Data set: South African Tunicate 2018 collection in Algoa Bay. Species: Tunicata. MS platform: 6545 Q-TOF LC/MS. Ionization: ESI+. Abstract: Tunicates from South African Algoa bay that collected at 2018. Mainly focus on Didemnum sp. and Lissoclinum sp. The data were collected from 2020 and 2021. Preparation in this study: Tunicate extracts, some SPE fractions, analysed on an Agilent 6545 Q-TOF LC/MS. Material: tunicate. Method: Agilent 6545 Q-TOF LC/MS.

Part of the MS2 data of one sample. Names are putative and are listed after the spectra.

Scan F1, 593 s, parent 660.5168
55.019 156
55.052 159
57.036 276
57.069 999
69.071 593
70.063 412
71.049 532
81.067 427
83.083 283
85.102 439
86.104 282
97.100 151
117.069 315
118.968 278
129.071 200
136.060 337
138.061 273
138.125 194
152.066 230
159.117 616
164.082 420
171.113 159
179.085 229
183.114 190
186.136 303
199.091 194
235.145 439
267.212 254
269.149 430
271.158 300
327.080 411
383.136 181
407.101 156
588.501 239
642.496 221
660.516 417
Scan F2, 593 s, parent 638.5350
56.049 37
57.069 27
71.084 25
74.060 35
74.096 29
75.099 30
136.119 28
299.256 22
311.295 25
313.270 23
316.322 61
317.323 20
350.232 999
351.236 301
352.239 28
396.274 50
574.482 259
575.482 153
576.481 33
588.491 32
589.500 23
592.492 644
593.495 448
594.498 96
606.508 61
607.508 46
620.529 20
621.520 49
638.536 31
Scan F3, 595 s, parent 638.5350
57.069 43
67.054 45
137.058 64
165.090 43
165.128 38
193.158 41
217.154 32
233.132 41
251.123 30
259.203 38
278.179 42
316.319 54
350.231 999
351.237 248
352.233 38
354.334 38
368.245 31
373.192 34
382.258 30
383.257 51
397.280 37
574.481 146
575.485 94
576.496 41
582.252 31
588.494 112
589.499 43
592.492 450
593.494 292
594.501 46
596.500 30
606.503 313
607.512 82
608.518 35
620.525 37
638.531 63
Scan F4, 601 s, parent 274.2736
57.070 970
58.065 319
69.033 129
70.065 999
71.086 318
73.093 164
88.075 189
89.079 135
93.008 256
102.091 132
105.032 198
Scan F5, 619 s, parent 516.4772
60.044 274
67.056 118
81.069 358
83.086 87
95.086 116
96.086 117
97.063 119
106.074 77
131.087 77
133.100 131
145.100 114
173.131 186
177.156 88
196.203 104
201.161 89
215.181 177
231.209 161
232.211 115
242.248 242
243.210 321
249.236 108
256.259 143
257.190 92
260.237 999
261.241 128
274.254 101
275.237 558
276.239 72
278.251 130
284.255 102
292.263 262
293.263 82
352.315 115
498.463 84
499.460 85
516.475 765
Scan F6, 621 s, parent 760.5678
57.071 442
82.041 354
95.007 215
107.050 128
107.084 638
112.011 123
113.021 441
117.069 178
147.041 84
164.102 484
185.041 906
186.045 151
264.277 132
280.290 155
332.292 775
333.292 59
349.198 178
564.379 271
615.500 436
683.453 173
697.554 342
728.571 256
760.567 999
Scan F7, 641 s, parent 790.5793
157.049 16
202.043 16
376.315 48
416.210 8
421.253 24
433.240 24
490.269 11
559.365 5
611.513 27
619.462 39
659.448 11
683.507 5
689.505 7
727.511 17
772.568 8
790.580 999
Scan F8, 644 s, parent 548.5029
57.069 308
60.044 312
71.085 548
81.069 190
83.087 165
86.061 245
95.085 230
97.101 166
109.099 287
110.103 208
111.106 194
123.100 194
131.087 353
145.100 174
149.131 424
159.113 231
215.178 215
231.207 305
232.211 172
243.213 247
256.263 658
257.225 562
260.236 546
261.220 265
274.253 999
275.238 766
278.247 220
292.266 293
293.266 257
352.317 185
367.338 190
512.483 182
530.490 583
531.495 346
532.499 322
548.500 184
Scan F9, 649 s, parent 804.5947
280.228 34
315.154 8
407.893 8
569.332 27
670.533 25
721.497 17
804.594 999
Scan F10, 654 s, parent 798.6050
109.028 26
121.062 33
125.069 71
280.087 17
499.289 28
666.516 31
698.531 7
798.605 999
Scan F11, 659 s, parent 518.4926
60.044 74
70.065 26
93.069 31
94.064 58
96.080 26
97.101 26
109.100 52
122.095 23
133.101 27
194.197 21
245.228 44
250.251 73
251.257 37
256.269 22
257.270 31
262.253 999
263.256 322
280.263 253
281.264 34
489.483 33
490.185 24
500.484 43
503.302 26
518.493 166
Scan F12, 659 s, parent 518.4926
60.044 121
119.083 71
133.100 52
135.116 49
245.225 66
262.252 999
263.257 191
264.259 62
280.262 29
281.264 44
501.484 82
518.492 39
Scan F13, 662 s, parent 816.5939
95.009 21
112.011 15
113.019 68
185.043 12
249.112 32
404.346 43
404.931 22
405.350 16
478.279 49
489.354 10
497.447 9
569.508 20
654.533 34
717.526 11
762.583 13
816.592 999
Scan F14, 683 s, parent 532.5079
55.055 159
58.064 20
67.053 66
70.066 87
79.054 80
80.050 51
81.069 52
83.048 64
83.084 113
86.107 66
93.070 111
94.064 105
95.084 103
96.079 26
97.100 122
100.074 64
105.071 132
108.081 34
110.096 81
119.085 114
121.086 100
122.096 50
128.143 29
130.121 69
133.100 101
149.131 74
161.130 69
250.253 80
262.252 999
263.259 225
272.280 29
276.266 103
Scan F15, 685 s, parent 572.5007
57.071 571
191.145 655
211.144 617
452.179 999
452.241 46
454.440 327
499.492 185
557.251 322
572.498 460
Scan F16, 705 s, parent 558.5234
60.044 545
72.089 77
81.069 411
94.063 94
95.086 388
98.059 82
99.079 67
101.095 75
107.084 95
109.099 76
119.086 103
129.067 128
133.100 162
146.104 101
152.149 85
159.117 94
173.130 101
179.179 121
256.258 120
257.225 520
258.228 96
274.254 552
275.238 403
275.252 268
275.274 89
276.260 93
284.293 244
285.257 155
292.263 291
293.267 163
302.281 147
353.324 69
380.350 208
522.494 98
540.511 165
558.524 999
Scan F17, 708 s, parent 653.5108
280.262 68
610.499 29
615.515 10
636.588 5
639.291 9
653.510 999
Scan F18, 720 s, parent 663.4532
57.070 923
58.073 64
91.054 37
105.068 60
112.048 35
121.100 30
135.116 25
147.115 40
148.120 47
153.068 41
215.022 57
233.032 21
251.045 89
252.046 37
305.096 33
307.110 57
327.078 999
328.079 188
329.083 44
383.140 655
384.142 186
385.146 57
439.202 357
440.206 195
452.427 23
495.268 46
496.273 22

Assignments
F1 (660.5168): The ion is C38H71NNaO6+. Another ion of the same compound would help confirm this.
Assigned peaks: 660.516: precursor; 588.501: C37H66NO4+ (CH5NaO2 lost); 271.158: C17H21NO2+•; 179.085: C14H11+; 164.082: C10H12O2+•; 159.117: C12H15+; 138.125: C7H17NNa+; 136.060: C4H10NO4+; 97.100: C7H13+; 85.102: C6H13+; 71.049: C4H7O+; 69.071: C5H9+; 57.069: C4H9+; 55.019: C3H3O+
F2 (638.5350): The ion is C38H72NO6+.
Assigned peaks: 638.536: precursor; 606.508: C37H68NO5+ (CH4O lost); 592.492: C36H66NO5+ (C2H6O lost); 574.482: C36H64NO4+ (C2H8O2 lost); 396.274: C22H38NO5+; 350.232: C20H32NO4+; 316.322: C19H42NO2+
F3 (638.5350): The ion is C38H72NO6+.
Assigned peaks: 638.531: precursor; 592.492: C36H66NO5+ (C2H6O lost); 576.496: C36H66NO4+ (C2H6O2 lost); 574.481: C36H64NO4+ (C2H8O2 lost); 350.231: C20H32NO4+; 233.132: C18H17+; 193.158: C13H21O+; 165.090: C10H13O2+; 67.054: C5H7+; 57.069: C4H9+
F4 (274.2736): The ion is C16H36NO2+.
Assigned peaks: 71.086: C5H11+; 69.033: C4H5O+; 57.070: C4H9+
F5 (516.4772): The ion is C34H62NO2+.
Assigned peaks: 516.475: precursor; 292.263: C19H34NO+; 275.237: C19H31O+; 274.254: C19H32N+; 260.237: C18H30N+; 257.190: C18H25O+; 243.210: C18H27+; 242.248: C15H32NO+; 231.209: C17H27+; 215.181: C16H23+; 145.100: C11H13+; 133.100: C10H13+; 95.086: C7H11+; 83.086: C6H11+; 81.069: C6H9+; 60.044: C2H6NO+
F6 (760.5678): No annotation.
F7 (790.5793): Unassigned.
F8 (548.5029): Best ion formula, uncertain: C35H66NO3+.
Assigned peaks: 548.500: precursor; 530.490: C35H64NO2+ (H2O lost); 512.483: C35H62NO+ (2 H2O lost); 278.247: C18H32NO+; 275.238: C19H31O+; 274.253: C19H32N+; 261.220: C18H29O+; 260.236: C18H30N+; 257.225: C19H29+; 256.263: C16H34NO+; 215.178: C16H23+; 149.131: C11H17+; 97.101: C7H13+; 95.085: C7H11+; 86.061: C4H8NO+; 81.069: C6H9+; 71.085: C5H11+; 60.044: C2H6NO+; 57.069: C4H9+
F9 (804.5947): No annotation.
F10 (798.6050): Not annotated.
F11 (518.4926): Likely formula C34H65NO3 ([M+H-H2O]+, ion C34H64NO2+).
Assigned peaks: 518.493: precursor; 500.484: C34H62NO+ (H2O lost); 280.263: C18H34NO+; 262.253: C18H32N+; 109.100: C8H13+; 60.044: C2H6NO+
F12 (518.4926): Likely formula C34H65NO3 ([M+H-H2O]+, ion C34H64NO2+).
Assigned peaks: 518.492: precursor; 262.252: C18H32N+; 245.225: C18H29+; 135.116: C10H15+; 133.100: C10H13+; 60.044: C2H6NO+
F13 (816.5939): No annotation.
F14 (532.5079): The ion is C35H66NO2+.
Assigned peaks: 262.252: C18H32N+; 250.253: C17H32N+; 122.096: C8H12N+; 119.085: C9H11+; 110.096: C7H12N+; 105.071: C8H9+; 97.100: C7H13+; 93.070: C7H9+; 83.048: C5H7O+; 81.069: C6H9+; 80.050: C5H6N+; 79.054: C6H7+; 70.066: C4H8N+; 67.053: C5H7+
F15 (572.5007): Unassigned.
F16 (558.5234): Best ion formula, uncertain: C37H68NO2+.
Assigned peaks: 558.524: precursor; 540.511: C37H66NO+ (H2O lost); 380.350: C24H46NO2+; 292.263: C19H34NO+; 285.257: C21H33+; 275.274: C20H35+; 275.238: C19H31O+; 274.254: C19H32N+; 257.225: C19H29+; 179.179: C13H23+; 159.117: C12H15+; 133.100: C10H13+; 119.086: C9H11+; 101.095: C6H13O+; 98.059: C5H8NO+; 95.086: C7H11+; 81.069: C6H9+; 60.044: C2H6NO+
F17 (653.5108): Not annotated.
F18 (663.4532): Likely formula C42H63O4P ([M+H]+, ion C42H64O4P+). Class: Organic phosphoric acids and derivatives.
Chance of each structure for C42H63O4P [M+H]+: Tris(2,4-di-tert-butylphenyl)phosphate, CC(C)(C)c1ccc(OP(=O)(Oc2ccc(C(C)(C)C)cc2C(C)(C)C)Oc2ccc(C(C)(C)C)cc2C(C)(C)C)c(C(C)(C)C)c1 (0.47); tris[2-(2,4,4-trimethylpentan-2-yl)phenyl] phosphate, CC(C)(C)CC(C)(C)c1ccccc1OP(=O)(Oc1ccccc1C(C)(C)CC(C)(C)C)Oc1ccccc1C(C)(C)CC(C)(C)C (0.05); other (0.48)
Assigned peaks: 495.268: C30H40O4P+; 439.202: C26H32O4P+; 383.140: C22H24O4P+; 327.078: C18H16O4P+; 307.110: C16H20O4P+; 153.068: C5H14O3P+; 57.070: C4H9+
